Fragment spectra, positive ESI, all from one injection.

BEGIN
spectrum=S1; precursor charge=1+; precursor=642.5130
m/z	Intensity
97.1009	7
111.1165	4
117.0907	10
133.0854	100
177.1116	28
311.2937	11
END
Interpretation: Likely formula C33H68O10 ([M+NH4]+, ion C33H72NO10+). Likely class: Organooxygen compounds. Retention time: 24.6 min.
Assigned peaks: 311.2937 = C20H39O2+; 177.1116 = C8H17O4+; 133.0854 = C6H13O3+; 117.0907 = C6H13O2+; 111.1165 = C8H15+; 97.1009 = C7H13+
Candidates for C33H68O10 [M+NH4]+, with the chance of each: CCCCCCCCCCCCCCCOCCOCCOCCOCCOCCOCCOCCOCCOCCO: 0.30; CCCCCCCCC(C)CCCCCOCCOCCOCCOCCOCCOCCOCCOCCOCCO (in silico): 0.03; other: 0.67

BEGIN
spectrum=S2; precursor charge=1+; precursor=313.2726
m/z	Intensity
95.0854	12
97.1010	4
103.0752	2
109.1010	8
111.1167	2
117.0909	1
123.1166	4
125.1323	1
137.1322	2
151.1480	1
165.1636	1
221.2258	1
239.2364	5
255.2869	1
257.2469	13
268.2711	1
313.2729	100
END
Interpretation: The ion is C19H37O3+. Likely class: Glycerolipids. Retention time: 24.7 min.
Assigned peaks: 313.2729 = precursor; 257.2469 = C16H33O2+ (loss of C3H4O); 239.2364 = C16H31O+ (loss of C3H6O2); 221.2258 = C16H29+ (loss of C3H8O3); 165.1636 = C12H21+; 151.1480 = C11H19+; 137.1322 = C10H17+; 125.1323 = C9H17+; 123.1166 = C9H15+; 117.0909 = C6H13O2+; 111.1167 = C8H15+; 109.1010 = C8H13+; 103.0752 = C5H11O2+; 97.1010 = C7H13+; 95.0854 = C7H11+

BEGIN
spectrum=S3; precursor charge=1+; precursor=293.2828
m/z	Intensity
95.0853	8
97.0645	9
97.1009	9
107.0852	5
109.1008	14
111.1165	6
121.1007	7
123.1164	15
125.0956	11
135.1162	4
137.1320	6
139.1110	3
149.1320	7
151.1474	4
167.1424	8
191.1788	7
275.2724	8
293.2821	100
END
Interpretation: The ion is C20H37O+. Retention time: 27.7 min.
Assigned peaks: 293.2821 = precursor; 275.2724 = C20H35+ (loss of H2O); 191.1788 = C14H23+; 167.1424 = C11H19O+; 151.1474 = C11H19+; 149.1320 = C11H17+; 139.1110 = C9H15O+; 137.1320 = C10H17+; 135.1162 = C10H15+; 125.0956 = C8H13O+; 123.1164 = C9H15+; 121.1007 = C9H13+; 111.1165 = C8H15+; 109.1008 = C8H13+; 107.0852 = C8H11+; 97.1009 = C7H13+; 97.0645 = C6H9O+; 95.0853 = C7H11+

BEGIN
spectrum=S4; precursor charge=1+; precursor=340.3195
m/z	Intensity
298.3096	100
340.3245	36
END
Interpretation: The ion is C21H42NO2+. Retention time: 27.7 min.
Assigned peaks: 298.3096 = C19H40NO+ (loss of C2H2O)

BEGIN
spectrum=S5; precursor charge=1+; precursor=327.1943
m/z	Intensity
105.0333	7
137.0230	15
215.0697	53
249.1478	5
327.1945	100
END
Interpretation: The ion is C21H27O3+. Likely class: Benzene and substituted derivatives. Retention time: 28.4 min.
Assigned peaks: 327.1945 = precursor; 249.1478 = C15H21O3+ (loss of C6H6); 215.0697 = C13H11O3+; 137.0230 = C7H5O3+; 105.0333 = C7H5O+

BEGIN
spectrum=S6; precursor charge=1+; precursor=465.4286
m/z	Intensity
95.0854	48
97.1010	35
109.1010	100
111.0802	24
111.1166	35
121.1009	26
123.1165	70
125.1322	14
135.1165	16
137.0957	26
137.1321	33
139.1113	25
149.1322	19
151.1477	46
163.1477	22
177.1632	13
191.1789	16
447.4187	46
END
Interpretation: The ion is C30H57O3+. Retention time: 31.3 min.
Assigned peaks: 447.4187 = C30H55O2+ (loss of H2O); 191.1789 = C14H23+; 177.1632 = C13H21+; 163.1477 = C12H19+; 151.1477 = C11H19+; 149.1322 = C11H17+; 139.1113 = C9H15O+; 137.1321 = C10H17+; 137.0957 = C9H13O+; 135.1165 = C10H15+; 125.1322 = C9H17+; 123.1165 = C9H15+; 121.1009 = C9H13+; 111.1166 = C8H15+; 111.0802 = C7H11O+; 109.1010 = C8H13+; 97.1010 = C7H13+; 95.0854 = C7H11+

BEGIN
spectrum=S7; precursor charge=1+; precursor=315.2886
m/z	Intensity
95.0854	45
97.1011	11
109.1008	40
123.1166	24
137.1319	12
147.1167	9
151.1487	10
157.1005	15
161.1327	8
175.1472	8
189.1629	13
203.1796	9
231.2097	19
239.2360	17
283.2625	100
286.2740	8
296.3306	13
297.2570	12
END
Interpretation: Likely formula C19H38O3 ([M+H]+, ion C19H39O3+). Retention time: 34.0 min.
Assigned peaks: 283.2625 = C18H35O2+ (loss of CH4O); 239.2360 = C16H31O+ (loss of C3H8O2); 231.2097 = C17H27+ (loss of C2H12O3); 161.1327 = C12H17+; 151.1487 = C11H19+; 147.1167 = C11H15+; 137.1319 = C10H17+; 123.1166 = C9H15+; 109.1008 = C8H13+; 97.1011 = C7H13+; 95.0854 = C7H11+
Candidates for C19H38O3 [M+H]+, with the chance of each: 2-methoxyethyl hexadecanoate, CCCCCCCCCCCCCCCC(=O)OCCOC: 0.22; other: 0.78

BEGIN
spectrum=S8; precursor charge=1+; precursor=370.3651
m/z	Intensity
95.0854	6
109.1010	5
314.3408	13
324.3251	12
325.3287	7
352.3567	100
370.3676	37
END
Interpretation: Formula only (level 4): C23H47NO2, [M+H]+. Retention time: 35.7 min.
Assigned peaks: 370.3676 = precursor; 352.3567 = C23H46NO+ (loss of H2O); 324.3251 = C21H42NO+ (loss of C2H6O); 314.3408 = C20H44NO+ (loss of C3H4O); 109.1010 = C8H13+; 95.0854 = C7H11+

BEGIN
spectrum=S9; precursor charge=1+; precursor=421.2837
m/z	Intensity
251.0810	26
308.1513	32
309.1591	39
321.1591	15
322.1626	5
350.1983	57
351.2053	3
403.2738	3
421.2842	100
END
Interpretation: Likely formula C27H36N2O2 ([M+H]+, ion C27H37N2O2+). Likely class: Anthracenes. Retention time: 40.8 min.
Assigned peaks: 421.2842 = precursor; 403.2738 = C27H35N2O+ (loss of H2O); 351.2053 = C22H27N2O2+ (loss of C5H10); 350.1983 = C22H26N2O2+•; 321.1591 = C20H21N2O2+; 309.1591 = C19H21N2O2+; 308.1513 = C19H20N2O2+•; 251.0810 = C15H11N2O2+
Candidates for C27H36N2O2 [M+H]+, with the chance of each: 1-(2-ethylhexylamino)-4-(pentylamino)anthracene-9,10-dione, CCCCCNc1ccc(NCC(CC)CCCC)c2c1C(=O)c1ccccc1C2=O: 0.10; CCCCCCCCNc1ccc(NCCCCC)c2c1C(=O)c1ccccc1C2=O (in silico): 0.09; CCCCC(CC)CNc1ccc(NCCC(C)C)c2c1C(=O)c1ccccc1C2=O: 0.09; other: 0.72

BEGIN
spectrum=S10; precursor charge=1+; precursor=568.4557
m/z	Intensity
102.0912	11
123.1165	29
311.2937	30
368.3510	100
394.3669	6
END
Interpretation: The ion is C33H62NO6+. Likely class: Fatty Acyls. Retention time: 41.5 min.
Assigned peaks: 394.3669 = C25H48NO2+; 368.3510 = C23H46NO2+; 311.2937 = C20H39O2+; 123.1165 = C9H15+; 102.0912 = C5H12NO+

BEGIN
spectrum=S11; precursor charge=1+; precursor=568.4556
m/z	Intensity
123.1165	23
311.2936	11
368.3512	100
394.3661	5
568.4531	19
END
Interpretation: Ion formula probably C33H62NO6+. Retention time: 42.7 min.
Assigned peaks: 568.4531 = precursor; 394.3661 = C25H48NO2+; 368.3512 = C23H46NO2+; 311.2936 = C20H39O2+; 123.1165 = C9H15+

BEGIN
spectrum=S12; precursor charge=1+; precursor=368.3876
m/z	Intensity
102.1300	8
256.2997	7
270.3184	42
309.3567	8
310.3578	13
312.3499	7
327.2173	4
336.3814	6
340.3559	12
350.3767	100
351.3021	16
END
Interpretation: The ion is C24H50NO+. Retention time: 43.5 min.
Assigned peaks: 350.3767 = C24H48N+ (loss of H2O); 340.3559 = C22H46NO+ (loss of C2H4); 256.2997 = C17H38N+
Candidates for C24H50NO [M]+, with the chance of each: cethexonium, CCCCCCCCCCCCCCCC[N+](C)(C)C1CCCCC1O: 0.30; other: 0.70

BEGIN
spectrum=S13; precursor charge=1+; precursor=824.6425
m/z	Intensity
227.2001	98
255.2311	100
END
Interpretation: Likely formula C44H86O12 ([M+NH4]+, ion C44H90NO12+). Likely class: Glycerolipids. Retention time: 44.2 min.
Assigned peaks: 255.2311 = C16H31O2+; 227.2001 = C14H27O2+
Candidates for C44H86O12 [M+NH4]+, with the chance of each: CCCCCCCCCCCCCC(=O)OCCOCCOCCOCCOCCOCCOCCOCCOCCOC(=O)CCCCCCCCCCC (in silico): 0.23; other: 0.77

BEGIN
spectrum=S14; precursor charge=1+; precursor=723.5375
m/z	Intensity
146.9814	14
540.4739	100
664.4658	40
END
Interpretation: [M+Na]+ of SM 34:2;O2, C39H77N2O6P. Retention time: 46.0 min.
Assigned peaks: 664.4658 = C36H68NNaO6P+ (loss of C3H9N); 146.9814 = C2H5NaO4P+

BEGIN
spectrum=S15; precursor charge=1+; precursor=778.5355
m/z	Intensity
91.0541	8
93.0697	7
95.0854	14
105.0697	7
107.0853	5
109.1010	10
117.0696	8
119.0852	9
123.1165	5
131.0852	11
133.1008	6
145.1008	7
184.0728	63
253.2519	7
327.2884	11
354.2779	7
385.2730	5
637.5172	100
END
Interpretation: The ion is C44H77NO8P+. Likely class: Glycerophospholipids. Retention time: 54.7 min.
Assigned peaks: 637.5172 = C42H69O4+; 385.2730 = C25H37O3+; 327.2884 = C20H39O3+; 253.2519 = C17H33O+; 184.0728 = C5H15NO4P+; 145.1008 = C11H13+; 133.1008 = C10H13+; 131.0852 = C10H11+; 123.1165 = C9H15+; 119.0852 = C9H11+; 117.0696 = C9H9+; 109.1010 = C8H13+; 107.0853 = C8H11+; 105.0697 = C8H9+; 95.0854 = C7H11+; 93.0697 = C7H9+; 91.0541 = C7H7+

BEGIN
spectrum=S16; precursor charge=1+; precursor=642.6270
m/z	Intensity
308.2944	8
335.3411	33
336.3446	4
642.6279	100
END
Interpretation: Likely formula C42H80N3O ([M]+, ion C42H80N3O+). Likely class: Fatty Acyls. Retention time: 55.2 min.
Assigned peaks: 642.6279 = precursor; 335.3411 = C22H43N2+; 308.2944 = C20H38NO+
Candidates for C42H80N3O [M]+, with the chance of each: CCCCCCCCC=CCCCCCCCCC1=NCC[N+]1(C)CCNC(=O)CCCCCCCC=CCCCCCCCC: 0.17; CCCCCCCCC=CCCCCCCCC(=O)NCC[N+]1(CC)CCN=C1CCCCCCCC=CCCCCCCCC: 0.17; other: 0.66

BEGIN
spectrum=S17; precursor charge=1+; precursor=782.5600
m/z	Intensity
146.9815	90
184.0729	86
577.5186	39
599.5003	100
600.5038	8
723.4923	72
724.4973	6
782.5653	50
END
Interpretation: [M+Na]+ of PC 34:1, C42H82NO8P. Retention time: 55.4 min.
Assigned peaks: 782.5653 = precursor; 723.4923 = C39H73NaO8P+ (loss of C3H9N); 146.9815 = C2H5NaO4P+

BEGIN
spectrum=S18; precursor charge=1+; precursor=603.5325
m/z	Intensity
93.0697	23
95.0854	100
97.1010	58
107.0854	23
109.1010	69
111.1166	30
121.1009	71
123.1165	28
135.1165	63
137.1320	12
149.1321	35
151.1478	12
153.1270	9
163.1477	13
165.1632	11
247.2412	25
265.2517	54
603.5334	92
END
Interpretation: The ion is C39H71O4+. Likely class: Glycerolipids. Retention time: 56.3 min.
Assigned peaks: 603.5334 = precursor; 265.2517 = C18H33O+; 247.2412 = C18H31+; 165.1632 = C12H21+; 163.1477 = C12H19+; 153.1270 = C10H17O+; 151.1478 = C11H19+; 149.1321 = C11H17+; 137.1320 = C10H17+; 135.1165 = C10H15+; 123.1165 = C9H15+; 121.1009 = C9H13+; 111.1166 = C8H15+; 109.1010 = C8H13+; 107.0854 = C8H11+; 97.1010 = C7H13+; 95.0854 = C7H11+; 93.0697 = C7H9+

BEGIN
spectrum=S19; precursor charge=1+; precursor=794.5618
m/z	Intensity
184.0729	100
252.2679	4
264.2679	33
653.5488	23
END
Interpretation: The ion is C45H81NO8P+. Likely class: Glycerophospholipids. Retention time: 57.2 min.
Assigned peaks: 653.5488 = C43H73O4+; 264.2679 = C18H34N+; 252.2679 = C17H34N+; 184.0729 = C5H15NO4P+

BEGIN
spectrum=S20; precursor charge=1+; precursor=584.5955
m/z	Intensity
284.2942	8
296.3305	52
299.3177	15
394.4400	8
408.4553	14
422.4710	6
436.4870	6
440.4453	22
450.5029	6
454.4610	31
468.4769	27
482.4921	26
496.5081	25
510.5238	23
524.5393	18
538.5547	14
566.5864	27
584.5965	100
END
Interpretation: Ion formula probably C37H78NO3+. Retention time: 57.4 min.
Assigned peaks: 584.5965 = precursor; 566.5864 = C37H76NO2+ (loss of H2O); 538.5547 = C35H72NO2+ (loss of C2H6O); 524.5393 = C34H70NO2+ (loss of C3H8O); 510.5238 = C33H68NO2+ (loss of C4H10O); 496.5081 = C32H66NO2+ (loss of C5H12O); 482.4921 = C31H64NO2+; 468.4769 = C30H62NO2+; 454.4610 = C29H60NO2+; 450.5029 = C31H64N+; 440.4453 = C28H58NO2+; 436.4870 = C30H62N+; 422.4710 = C29H60N+; 408.4553 = C28H58N+; 394.4400 = C27H56N+; 296.3305 = C20H42N+; 284.2942 = C18H38NO+

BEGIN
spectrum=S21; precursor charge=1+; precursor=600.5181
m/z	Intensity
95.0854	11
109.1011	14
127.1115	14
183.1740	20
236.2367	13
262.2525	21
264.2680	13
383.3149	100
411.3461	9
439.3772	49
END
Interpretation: The ion is C35H70NO6+. Likely class: Glycerolipids. Retention time: 59.4 min.
Assigned peaks: 439.3772 = C27H51O4+; 411.3461 = C25H47O4+; 383.3149 = C23H43O4+; 264.2680 = C18H34N+; 262.2525 = C18H32N+; 236.2367 = C16H30N+; 183.1740 = C12H23O+; 127.1115 = C8H15O+; 109.1011 = C8H13+; 95.0854 = C7H11+

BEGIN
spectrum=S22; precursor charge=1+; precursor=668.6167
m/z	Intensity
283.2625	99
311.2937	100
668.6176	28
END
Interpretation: Ion formula probably C41H82NO5+. Retention time: 59.6 min.
Assigned peaks: 668.6176 = precursor; 311.2937 = C20H39O2+; 283.2625 = C18H35O2+

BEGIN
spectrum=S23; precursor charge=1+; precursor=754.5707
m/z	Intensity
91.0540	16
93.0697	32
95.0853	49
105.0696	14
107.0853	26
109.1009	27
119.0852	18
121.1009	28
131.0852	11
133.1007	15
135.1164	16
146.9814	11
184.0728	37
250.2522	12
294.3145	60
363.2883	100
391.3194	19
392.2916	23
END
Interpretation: The ion is C43H81NO7P+. Likely class: Glycerophospholipids. Retention time: 59.8 min.
Assigned peaks: 392.2916 = C20H43NO4P+; 391.3194 = C25H43O3+; 363.2883 = C23H39O3+; 294.3145 = C20H40N+; 250.2522 = C17H32N+; 184.0728 = C5H15NO4P+; 135.1164 = C10H15+; 133.1007 = C10H13+; 131.0852 = C10H11+; 121.1009 = C9H13+; 119.0852 = C9H11+; 109.1009 = C8H13+; 107.0853 = C8H11+; 105.0696 = C8H9+; 95.0853 = C7H11+; 93.0697 = C7H9+; 91.0540 = C7H7+

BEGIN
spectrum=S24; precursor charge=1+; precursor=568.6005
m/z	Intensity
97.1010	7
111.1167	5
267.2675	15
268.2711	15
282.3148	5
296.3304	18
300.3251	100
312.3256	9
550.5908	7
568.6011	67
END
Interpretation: Level 4: C37H77NO2 | [M+H]+. Retention time: 61.1 min.
Assigned peaks: 568.6011 = precursor; 550.5908 = C37H76NO+ (loss of H2O); 312.3256 = C20H42NO+; 300.3251 = C19H42NO+; 296.3304 = C20H42N+; 282.3148 = C19H40N+; 267.2675 = C18H35O+; 111.1167 = C8H15+; 97.1010 = C7H13+

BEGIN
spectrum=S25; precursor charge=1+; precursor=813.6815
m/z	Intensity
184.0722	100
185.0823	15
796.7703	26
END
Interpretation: [M+H]+ of SM 42:2;O2, C47H93N2O6P. Retention time: 61.3 min.
Assigned peaks: 185.0823 = C12H11NO+•; 184.0722 = C5H15NO4P+

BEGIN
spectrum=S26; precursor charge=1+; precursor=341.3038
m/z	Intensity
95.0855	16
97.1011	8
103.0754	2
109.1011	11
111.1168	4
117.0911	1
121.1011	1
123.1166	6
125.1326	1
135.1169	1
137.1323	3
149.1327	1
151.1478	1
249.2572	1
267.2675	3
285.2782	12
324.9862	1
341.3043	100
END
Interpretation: The ion is C21H41O3+. Likely class: Glycerolipids. Retention time: 61.4 min.
Assigned peaks: 341.3043 = precursor; 285.2782 = C18H37O2+ (loss of C3H4O); 267.2675 = C18H35O+ (loss of C3H6O2); 249.2572 = C18H33+ (loss of C3H8O3); 151.1478 = C11H19+; 149.1327 = C11H17+; 137.1323 = C10H17+; 135.1169 = C10H15+; 125.1326 = C9H17+; 123.1166 = C9H15+; 121.1011 = C9H13+; 117.0911 = C6H13O2+; 111.1168 = C8H15+; 109.1011 = C8H13+; 103.0754 = C5H11O2+; 97.1011 = C7H13+; 95.0855 = C7H11+

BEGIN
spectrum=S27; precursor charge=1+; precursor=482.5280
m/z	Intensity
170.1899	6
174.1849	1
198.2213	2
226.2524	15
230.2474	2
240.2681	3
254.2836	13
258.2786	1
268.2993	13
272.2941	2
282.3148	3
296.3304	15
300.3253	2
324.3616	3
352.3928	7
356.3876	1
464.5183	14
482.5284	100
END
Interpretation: Likely formula C32H67NO ([M+H]+, ion C32H68NO+). Likely class: Organonitrogen compounds. Retention time: 62.1 min.
Assigned peaks: 482.5284 = precursor; 464.5183 = C32H66N+ (loss of H2O); 356.3876 = C23H50NO+; 352.3928 = C24H50N+; 324.3616 = C22H46N+; 300.3253 = C19H42NO+; 296.3304 = C20H42N+; 282.3148 = C19H40N+; 272.2941 = C17H38NO+; 268.2993 = C18H38N+; 258.2786 = C16H36NO+; 254.2836 = C17H36N+; 240.2681 = C16H34N+; 230.2474 = C14H32NO+; 226.2524 = C15H32N+; 198.2213 = C13H28N+; 174.1849 = C10H24NO+; 170.1899 = C11H24N+
Candidates for C32H67NO [M+H]+, with the chance of each: CCCCCCCCCCCCCCCCCC[NH+]([O-])CCCCCCCCCCCCCC (in silico): 0.07; N,N-dihexadecylhydroxylamine, CCCCCCCCCCCCCCCCN(O)CCCCCCCCCCCCCCCC: 0.06; other: 0.87

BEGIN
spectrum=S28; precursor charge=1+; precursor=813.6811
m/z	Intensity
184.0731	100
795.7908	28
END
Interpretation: [M+H]+ of SM 42:2;O2, C47H93N2O6P. Retention time: 62.2 min.
Assigned peaks: 184.0731 = C5H15NO4P+

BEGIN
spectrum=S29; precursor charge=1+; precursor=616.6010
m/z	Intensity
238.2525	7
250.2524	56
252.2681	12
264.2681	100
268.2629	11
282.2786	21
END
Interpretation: Lipid: Cer 41:2;O2 (C41H79NO3, [M+H-H2O]+). Retention time: 62.4 min.
Assigned peaks: 282.2786 = C18H36NO+; 268.2629 = C17H34NO+; 264.2681 = C18H34N+; 252.2681 = C17H34N+; 250.2524 = C17H32N+; 238.2525 = C16H32N+

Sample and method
Sample origin: Homo sapiens
Instrument: LTQ Orbitrap Velos
Time: 0 h
Material: primary lung fibroblasts
Treatment: mock infection (control)
Method: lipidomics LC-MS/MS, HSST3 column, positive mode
Dataset: Primary human fibroblasts Lipidome response to an icMERS coronavirus (GNPS)
MassIVE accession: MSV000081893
